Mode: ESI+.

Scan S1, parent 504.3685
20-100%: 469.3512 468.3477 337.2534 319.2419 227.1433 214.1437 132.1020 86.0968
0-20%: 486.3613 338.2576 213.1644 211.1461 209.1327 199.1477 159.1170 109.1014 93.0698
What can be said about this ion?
The ion is C30H50NO5+. (p = 1.00). RT = 5.3 min.
Peak assignments: 86.0968 C5H12N+; 93.0698 C7H9+; 109.1014 C8H13+; 132.1020 C6H14NO2+; 159.1170 C12H15+; 199.1477 C15H19+; 209.1327 C16H17+; 213.1644 C16H21+; 214.1437 C11H20NO3+; 227.1433 C16H19O+; 468.3477 C30H46NO3+ (2 H2O lost)

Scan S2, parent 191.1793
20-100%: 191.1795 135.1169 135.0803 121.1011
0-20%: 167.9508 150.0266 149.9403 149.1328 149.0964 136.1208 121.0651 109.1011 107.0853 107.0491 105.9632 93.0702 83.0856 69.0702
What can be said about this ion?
The ion is C14H23+. (p = 1.00). RT = 5.3 min.
Structure candidates for C14H24O [M+H-H2O]+, most likely first: CC(C)=CC1(O)C2(C)CCC(C2)C1(C)C, p=8%; 2-methyl-4-(2,6,6-trimethylcyclohexen-1-yl)but-3-en-2-ol, CC1=C(C=CC(C)(C)O)C(C)(C)CCC1, p=4%; 1,2,3,3,5,6-hexamethylbicyclo[2.2.2]oct-5-en-2-ol, CC1=C(C)C2(C)CCC1C(C)(C)C2(C)O, p=3%; something else, p=85%
Peak assignments: 69.0702 C5H9+; 83.0856 C6H11+; 107.0853 C8H11+ (C6H12 lost); 109.1011 C8H13+ (C6H10 lost); 121.1011 C9H13+ (C5H10 lost); 135.1169 C10H15+ (C4H8 lost); 149.1328 C11H17+ (C3H6 lost); 191.1795 C14H23+ precursor

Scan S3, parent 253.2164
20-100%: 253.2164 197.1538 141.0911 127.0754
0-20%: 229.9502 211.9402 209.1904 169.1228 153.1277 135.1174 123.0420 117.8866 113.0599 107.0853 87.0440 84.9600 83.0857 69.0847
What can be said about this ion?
The ion is C16H29O2+. (p = 0.99). RT = 5.5 min.
Peak assignments: 83.0857 C6H11+; 87.0440 C4H7O2+; 107.0853 C8H11+; 113.0599 C6H9O2+; 127.0754 C7H11O2+; 135.1174 C10H15+; 141.0911 C8H13O2+; 153.1277 C10H17O+; 169.1228 C10H17O2+ (C6H12 lost); 197.1538 C12H21O2+ (C4H8 lost); 209.1904 C14H25O+ (C2H4O lost); 253.2164 C16H29O2+ precursor

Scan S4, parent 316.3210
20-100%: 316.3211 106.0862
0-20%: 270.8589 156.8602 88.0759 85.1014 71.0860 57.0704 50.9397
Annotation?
The ion is C19H42NO2+. (p = 1.00). RT = 5.7 min.
Peak assignments: 57.0704 C4H9+; 71.0860 C5H11+; 85.1014 C6H13+; 316.3211 C19H42NO2+ precursor

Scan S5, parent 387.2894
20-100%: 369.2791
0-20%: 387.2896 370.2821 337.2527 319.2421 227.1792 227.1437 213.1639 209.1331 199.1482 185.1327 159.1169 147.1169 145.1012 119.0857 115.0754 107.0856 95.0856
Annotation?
The ion is C25H39O3+. (p = 1.00). RT = 5.7 min.
Peak assignments: 95.0856 C7H11+; 107.0856 C8H11+; 115.0754 C6H11O2+; 119.0857 C9H11+; 145.1012 C11H13+; 147.1169 C11H15+; 159.1169 C12H15+; 185.1327 C14H17+; 199.1482 C15H19+; 209.1331 C16H17+; 213.1639 C16H21+; 227.1437 C16H19O+; 227.1792 C17H23+; 319.2421 C24H31+ (CH8O3 lost); 337.2527 C24H33O+ (CH6O2 lost); 369.2791 C25H37O2+ (H2O lost); 387.2896 C25H39O3+ precursor

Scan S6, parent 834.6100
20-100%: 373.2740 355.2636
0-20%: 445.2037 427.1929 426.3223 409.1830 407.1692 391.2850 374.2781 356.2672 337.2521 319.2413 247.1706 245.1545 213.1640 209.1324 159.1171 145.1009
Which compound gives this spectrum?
The ion is C48H84NO10+. (p = 0.95). RT = 5.0 min.
Peak assignments: 245.1545 C16H21O2+; 337.2521 C24H33O+; 355.2636 C24H35O2+; 373.2740 C24H37O3+; 426.3223 C24H44NO5+

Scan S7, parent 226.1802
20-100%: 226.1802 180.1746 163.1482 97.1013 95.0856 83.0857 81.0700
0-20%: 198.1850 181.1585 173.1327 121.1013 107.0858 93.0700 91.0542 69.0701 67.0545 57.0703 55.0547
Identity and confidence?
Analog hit: FA 13:1;O2 | [M+H-H2O]+ | delta -0.9840 | +HN -O. Ion formula C13H24NO2+. Likely change: O replaced by NH (such as acid to amide). Treat the relationship as a lead only. RT = 5.2 min.
Peak assignments: 55.0547 C4H7+; 57.0703 C4H9+; 67.0545 C5H7+; 69.0701 C5H9+; 81.0700 C6H9+; 83.0857 C6H11+; 93.0700 C7H9+; 95.0856 C7H11+; 97.1013 C7H13+; 107.0858 C8H11+; 121.1013 C9H13+; 163.1482 C12H19+ (CH5NO2 lost); 180.1746 C12H22N+ (CH2O2 lost); 181.1585 C12H21O+ (CH3NO lost); 226.1802 C13H24NO2+ precursor

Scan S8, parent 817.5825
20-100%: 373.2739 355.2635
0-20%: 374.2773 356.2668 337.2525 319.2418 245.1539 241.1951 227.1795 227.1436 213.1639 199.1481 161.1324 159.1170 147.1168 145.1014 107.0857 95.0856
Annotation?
The ion is C48H81O10+. (p = 1.00). RT = 5.0 min.
Structure candidates for C24H40O5 [2M+H]+, most likely first: Muricholic acid, CC(CCC(=O)O)C1CCC2C3C(O)C(O)C4CC(O)CCC4(C)C3CCC12C, p=30%; something else, p=70%
Peak assignments: 213.1639 C16H21+; 245.1539 C16H21O2+; 319.2418 C24H31+; 337.2525 C24H33O+; 355.2635 C24H35O2+; 373.2739 C24H37O3+

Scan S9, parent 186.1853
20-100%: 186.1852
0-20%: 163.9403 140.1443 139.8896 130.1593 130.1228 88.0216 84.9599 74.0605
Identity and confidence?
C11H24NO+; most likely C11H23NO as [M+H]+. No structure assigned. (p = 0.92). RT = 5.3 min.
Structure candidates for C11H23NO [M+H]+, most likely first: N,N-dibutylpropanamide, CCCCN(CCCC)C(=O)CC, p=43%; N-(2,2,4-trimethylpentyl)propanamide, CCC(=O)NCC(C)(C)CC(C)C, p=4%; something else, p=53%
Peak assignments: 74.0605 C3H8NO+; 130.1228 C7H16NO+ (C4H8 lost); 130.1593 C8H20N+ (C3H4O lost); 140.1443 C9H18N+ (C2H6O lost); 186.1852 C11H24NO+ precursor

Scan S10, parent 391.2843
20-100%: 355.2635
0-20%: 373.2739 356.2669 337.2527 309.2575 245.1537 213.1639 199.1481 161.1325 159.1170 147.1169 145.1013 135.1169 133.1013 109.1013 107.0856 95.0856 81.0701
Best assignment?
[M+H-H2O]+ of cholic acid (C24H40O5); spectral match. CC(CCC(=O)O)C1CCC2C3C(O)CC4CC(O)CCC4(C)C3CC(O)C12C Alternative with the same formula: 1,3,12-Trihydroxycholan-24-oic acid (CC(CCC(=O)O)C1CCC2C3CCC4CC(O)CC(O)C4(C)C3CC(O)C12C). RT = 5.0 min.
Peak assignments: 95.0856 C7H11+; 107.0856 C8H11+; 109.1013 C8H13+; 133.1013 C10H13+; 135.1169 C10H15+; 145.1013 C11H13+; 147.1169 C11H15+; 159.1170 C12H15+; 161.1325 C12H17+; 199.1481 C15H19+; 213.1639 C16H21+; 245.1537 C16H21O2+; 309.2575 C23H33+ (CH6O4 lost); 337.2527 C24H33O+ (3 H2O lost); 355.2635 C24H35O2+ (2 H2O lost)

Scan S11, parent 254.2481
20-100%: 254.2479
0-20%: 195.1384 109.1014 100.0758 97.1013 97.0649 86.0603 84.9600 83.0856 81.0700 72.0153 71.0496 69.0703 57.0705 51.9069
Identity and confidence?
The ion is C16H32NO+. (p = 1.00). RT = 5.1 min.
Peak assignments: 57.0705 C4H9+; 69.0703 C5H9+; 71.0496 C4H7O+; 81.0700 C6H9+; 83.0856 C6H11+; 86.0603 C4H8NO+; 97.0649 C6H9O+; 97.1013 C7H13+; 100.0758 C5H10NO+; 109.1014 C8H13+; 254.2479 C16H32NO+ precursor

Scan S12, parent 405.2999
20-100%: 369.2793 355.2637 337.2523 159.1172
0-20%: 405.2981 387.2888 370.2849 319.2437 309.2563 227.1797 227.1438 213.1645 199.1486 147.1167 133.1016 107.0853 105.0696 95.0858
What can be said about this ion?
The ion is C25H41O4+. (p = 1.00). RT = 5.7 min.
Peak assignments: 95.0858 C7H11+; 105.0696 C8H9+; 107.0853 C8H11+; 133.1016 C10H13+; 147.1167 C11H15+; 159.1172 C12H15+; 199.1486 C15H19+; 213.1645 C16H21+; 227.1797 C17H23+; 337.2523 C24H33O+ (CH8O3 lost); 355.2637 C24H35O2+ (CH6O2 lost); 369.2793 C25H37O2+ (2 H2O lost); 387.2888 C25H39O3+ (H2O lost); 405.2981 C25H41O4+ precursor

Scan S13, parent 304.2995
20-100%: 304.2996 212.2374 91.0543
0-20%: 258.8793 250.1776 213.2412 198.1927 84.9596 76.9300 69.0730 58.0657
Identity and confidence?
Benzododecinium, CCCCCCCCCCCC[N+](C)(C)Cc1ccccc1 or a close isomer (C21H38N, [M]+). (p = 0.97). RT = 6.2 min.
Structure candidates for C21H38N [M]+, most likely first: Benzododecinium, CCCCCCCCCCCC[N+](C)(C)Cc1ccccc1, p=97%; something else, p=3%
Peak assignments: 58.0657 C3H8N+; 91.0543 C7H7+; 212.2374 C14H30N+ (C7H8 lost); 304.2996 C21H38N+ precursor

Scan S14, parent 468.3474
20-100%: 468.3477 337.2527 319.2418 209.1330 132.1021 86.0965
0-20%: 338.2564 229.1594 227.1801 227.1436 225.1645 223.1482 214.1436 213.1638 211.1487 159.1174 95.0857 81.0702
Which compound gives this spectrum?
Level 3: related to the [M+H-2H2O]+ ion of Ile-DCA, CCC(C)C(NC(=O)CCC(C)C1CCC2C3CCC4CC(O)CCC4(C)C3CC(O)C12C)C(=O)O, with -H2 (-2.0157 Da). That gives C30H46NO3+. The formula is firmer than the structure. RT = 5.3 min.
Peak assignments: 81.0702 C6H9+; 86.0965 C5H12N+; 95.0857 C7H11+; 132.1021 C6H14NO2+; 159.1174 C12H15+; 209.1330 C16H17+; 211.1487 C16H19+; 213.1638 C16H21+; 214.1436 C11H20NO3+; 223.1482 C17H19+; 225.1645 C17H21+; 227.1436 C16H19O+; 227.1801 C17H23+; 229.1594 C16H21O+; 319.2418 C24H31+; 337.2527 C24H33O+; 468.3477 C30H46NO3+ precursor

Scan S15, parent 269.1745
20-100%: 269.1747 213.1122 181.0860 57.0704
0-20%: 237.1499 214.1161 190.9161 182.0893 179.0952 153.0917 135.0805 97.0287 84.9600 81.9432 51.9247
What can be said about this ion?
C15H25O4+; most likely C15H24O4 as [M+H]+. No structure assigned. (p = 0.97). RT = 5.6 min.
Peak assignments: 57.0704 C4H9+; 135.0805 C9H11O+; 153.0917 C9H13O2+; 181.0860 C10H13O3+ (C5H12O lost); 213.1122 C11H17O4+ (C4H8 lost); 269.1747 C15H25O4+ precursor

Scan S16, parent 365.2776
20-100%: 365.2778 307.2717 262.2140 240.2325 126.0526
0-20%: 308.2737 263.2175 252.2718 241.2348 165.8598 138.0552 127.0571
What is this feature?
Lauramidopropyl betaine, CCCCCCCCCCCC(=O)NCCC[N+](C)(C)CC(=O)[O-] or a close isomer (C19H38N2O3, [M+Na]+). Likely class: Carboxylic acids and derivatives. (p = 0.94). RT = 4.9 min.
Structure candidates for C19H38N2O3 [M+Na]+, most likely first: Lauramidopropyl betaine, CCCCCCCCCCCC(=O)NCCC[N+](C)(C)CC(=O)[O-], p=94%; something else, p=6%
Peak assignments: 126.0526 C4H9NNaO2+; 240.2325 C15H30NO+; 262.2140 C15H29NNaO+; 307.2717 C17H36N2NaO+ (C2H2O2 lost); 365.2778 C19H38N2NaO3+ precursor

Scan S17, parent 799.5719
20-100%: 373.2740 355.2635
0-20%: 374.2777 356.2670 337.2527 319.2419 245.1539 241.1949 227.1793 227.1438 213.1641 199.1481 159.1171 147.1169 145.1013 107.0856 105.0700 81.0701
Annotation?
The ion is C48H79O9+. Another ion of the same compound would help confirm this. (p = 0.95). RT = 5.0 min.
Peak assignments: 159.1171 C12H15+; 213.1641 C16H21+; 245.1539 C16H21O2+; 337.2527 C24H33O+; 355.2635 C24H35O2+; 373.2740 C24H37O3+

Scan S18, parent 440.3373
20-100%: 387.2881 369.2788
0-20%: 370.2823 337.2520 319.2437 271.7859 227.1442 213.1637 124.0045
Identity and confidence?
Cholic Acid, Methyl Ester, C25H42O5, [M+NH4]+, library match (level 2). SMILES CC12CCC(O)CC1CC(O)C1C2CC(O)C2(C)C(C(C)CCC(=O)OC)CCC12. RT = 5.7 min.
Peak assignments: 213.1637 C16H21+; 337.2520 C24H33O+; 369.2788 C25H37O2+ (H9NO3 lost)

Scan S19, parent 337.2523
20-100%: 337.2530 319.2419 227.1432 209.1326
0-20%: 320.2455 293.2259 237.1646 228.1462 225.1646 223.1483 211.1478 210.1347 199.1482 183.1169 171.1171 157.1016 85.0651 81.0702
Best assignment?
Ion formula probably C24H33O+. (p = 0.84). RT = 5.7 min.
Peak assignments: 85.0651 C5H9O+; 183.1169 C14H15+; 209.1326 C16H17+; 211.1478 C16H19+; 223.1483 C17H19+; 227.1432 C16H19O+; 237.1646 C18H21+; 293.2259 C22H29+ (C2H4O lost); 319.2419 C24H31+ (H2O lost); 337.2530 C24H33O+ precursor

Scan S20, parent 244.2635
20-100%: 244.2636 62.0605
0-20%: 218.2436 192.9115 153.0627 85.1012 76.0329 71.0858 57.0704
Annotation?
The ion is C15H34NO+. (p = 1.00). RT = 5.2 min.
Peak assignments: 57.0704 C4H9+; 62.0605 C2H8NO+; 71.0858 C5H11+; 85.1012 C6H13+; 244.2636 C15H34NO+ precursor

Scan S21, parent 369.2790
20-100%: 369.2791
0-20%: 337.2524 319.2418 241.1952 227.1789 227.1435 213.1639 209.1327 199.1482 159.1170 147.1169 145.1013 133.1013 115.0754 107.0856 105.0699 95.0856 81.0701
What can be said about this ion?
The ion is C25H37O2+. (p = 1.00) Co-elutes with S18, which gives this ion as a fragment: possibly formed in the source. RT = 5.7 min.
Peak assignments: 81.0701 C6H9+; 95.0856 C7H11+; 105.0699 C8H9+; 107.0856 C8H11+; 115.0754 C6H11O2+; 133.1013 C10H13+; 145.1013 C11H13+; 147.1169 C11H15+; 159.1170 C12H15+; 199.1482 C15H19+; 209.1327 C16H17+; 213.1639 C16H21+; 227.1435 C16H19O+; 227.1789 C17H23+; 241.1952 C18H25+; 319.2418 C24H31+ (CH6O2 lost); 337.2524 C24H33O+ (CH4O lost); 369.2791 C25H37O2+ precursor

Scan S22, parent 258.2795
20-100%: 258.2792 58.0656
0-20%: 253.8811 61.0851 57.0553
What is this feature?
The ion is C16H36NO+. (p = 0.98). RT = 6.2 min.
Peak assignments: 58.0656 C3H8N+; 258.2792 C16H36NO+ precursor

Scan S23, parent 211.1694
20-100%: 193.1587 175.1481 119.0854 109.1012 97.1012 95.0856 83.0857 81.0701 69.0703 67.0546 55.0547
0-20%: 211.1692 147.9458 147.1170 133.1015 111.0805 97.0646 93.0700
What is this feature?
The ion is C13H23O2+. (p = 1.00). RT = 4.7 min.
Peak assignments: 55.0547 C4H7+; 67.0546 C5H7+; 69.0703 C5H9+; 81.0701 C6H9+; 83.0857 C6H11+; 93.0700 C7H9+; 95.0856 C7H11+; 97.0646 C6H9O+; 97.1012 C7H13+; 109.1012 C8H13+; 111.0805 C7H11O+; 133.1015 C10H13+ (C3H10O2 lost); 147.1170 C11H15+ (C2H8O2 lost); 175.1481 C13H19+ (2 H2O lost); 193.1587 C13H21O+ (H2O lost); 211.1692 C13H23O2+ precursor

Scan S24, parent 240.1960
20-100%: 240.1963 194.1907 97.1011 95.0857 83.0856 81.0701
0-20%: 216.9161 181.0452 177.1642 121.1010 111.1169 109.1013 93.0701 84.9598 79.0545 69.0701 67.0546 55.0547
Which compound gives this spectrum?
Ion formula probably C14H26NO2+. Another ion of the same compound would help confirm this. (p = 0.84). RT = 4.7 min.
Peak assignments: 55.0547 C4H7+; 67.0546 C5H7+; 69.0701 C5H9+; 79.0545 C6H7+; 81.0701 C6H9+; 83.0856 C6H11+; 93.0701 C7H9+; 95.0857 C7H11+; 97.1011 C7H13+; 109.1013 C8H13+; 111.1169 C8H15+; 121.1010 C9H13+; 177.1642 C13H21+ (CH5NO2 lost); 194.1907 C13H24N+ (CH2O2 lost); 240.1963 C14H26NO2+ precursor

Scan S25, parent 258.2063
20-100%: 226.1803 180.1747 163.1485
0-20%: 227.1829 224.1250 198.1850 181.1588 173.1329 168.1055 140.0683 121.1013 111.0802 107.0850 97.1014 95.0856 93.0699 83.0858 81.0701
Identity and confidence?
C14H28NO3+; most likely C14H27NO3 as [M+H]+. No structure assigned. (p = 0.97). RT = 5.2 min.
Structure candidates for C14H27NO3 [M+H]+, most likely first: COC(=O)CCCCCCCCCCCC(N)=O (in silico), p=9%; 14-amino-14-oxotetradecanoic acid, NC(=O)CCCCCCCCCCCCC(=O)O (in silico), p=3%; something else, p=88%
Peak assignments: 81.0701 C6H9+; 83.0858 C6H11+; 95.0856 C7H11+; 97.1014 C7H13+; 121.1013 C9H13+; 163.1485 C12H19+ (C2H9NO3 lost); 173.1329 C13H17+ (CH11NO3 lost); 180.1747 C12H22N+ (C2H6O3 lost); 181.1588 C12H21O+ (C2H7NO2 lost); 226.1803 C13H24NO2+ (CH4O lost)

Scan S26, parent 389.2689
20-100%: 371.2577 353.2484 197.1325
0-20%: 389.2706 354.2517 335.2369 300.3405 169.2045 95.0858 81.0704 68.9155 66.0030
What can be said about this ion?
The ion is C24H37O4+. (p = 1.00). RT = 4.8 min.
Peak assignments: 81.0704 C6H9+; 95.0858 C7H11+; 197.1325 C15H17+; 335.2369 C24H31O+ (3 H2O lost); 353.2484 C24H33O2+ (2 H2O lost); 371.2577 C24H35O3+ (H2O lost); 389.2706 C24H37O4+ precursor

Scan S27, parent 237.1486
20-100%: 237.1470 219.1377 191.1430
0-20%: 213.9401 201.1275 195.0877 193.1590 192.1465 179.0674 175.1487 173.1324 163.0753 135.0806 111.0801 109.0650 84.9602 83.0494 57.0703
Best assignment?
C14H21O3+; most likely C14H20O3 as [M+H]+. No structure assigned. (p = 0.95). RT = 4.8 min.
Peak assignments: 57.0703 C4H9+; 83.0494 C5H7O+; 109.0650 C7H9O+; 135.0806 C9H11O+; 163.0753 C10H11O2+ (C4H10O lost); 173.1324 C13H17+ (CH2O2 + H2O lost); 191.1430 C13H19O+ (CH2O2 lost); 193.1590 C13H21O+ (CO2 lost); 219.1377 C14H19O2+ (H2O lost); 237.1470 C14H21O3+ precursor

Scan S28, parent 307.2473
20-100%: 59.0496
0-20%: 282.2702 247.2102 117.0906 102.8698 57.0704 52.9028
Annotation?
C16H35O5+; most likely C16H34O5 as [M+H]+. No structure assigned. (p = 0.96). RT = 5.2 min.
Structure candidates for C16H34O5 [M+H]+, most likely first: CCCCOCC(C)OCC(C)OCC(C)OCC(C)O, p=30%; 3-[3-[3-(3-butoxypropoxy)propoxy]propoxy]propan-1-ol, CCCCOCCCOCCCOCCCOCCCO, p=24%; 2-[2-[2-(2-butoxypropoxy)propoxy]propoxy]propan-1-ol, CCCCOC(C)COC(C)COC(C)COC(C)CO, p=5%; something else, p=41%
Peak assignments: 57.0704 C4H9+; 59.0496 C3H7O+; 117.0906 C6H13O2+

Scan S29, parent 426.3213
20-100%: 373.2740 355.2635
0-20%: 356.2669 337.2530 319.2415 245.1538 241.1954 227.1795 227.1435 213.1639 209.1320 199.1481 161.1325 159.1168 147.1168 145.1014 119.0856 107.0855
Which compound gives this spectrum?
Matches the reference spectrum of cholic acid. Formula C24H40O5, ion [M+NH4]+, structure C1C(O)C2C(CC(O)C3(C)C(C(C)CCC(=O)O)CCC23)C2(C)CCC(O)CC12. RT = 5.0 min.
Peak assignments: 107.0855 C8H11+; 119.0856 C9H11+; 145.1014 C11H13+; 147.1168 C11H15+; 159.1168 C12H15+; 161.1325 C12H17+; 199.1481 C15H19+; 213.1639 C16H21+; 227.1435 C16H19O+; 227.1795 C17H23+; 337.2530 C24H33O+ (H11NO4 lost); 355.2635 C24H35O2+ (H9NO3 lost); 373.2740 C24H37O3+ (2 H2O + NH3 lost)

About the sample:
Instrument: Q Exactive
Run type: standard
Method: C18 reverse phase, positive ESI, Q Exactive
Project: ONR Primary Bile acids
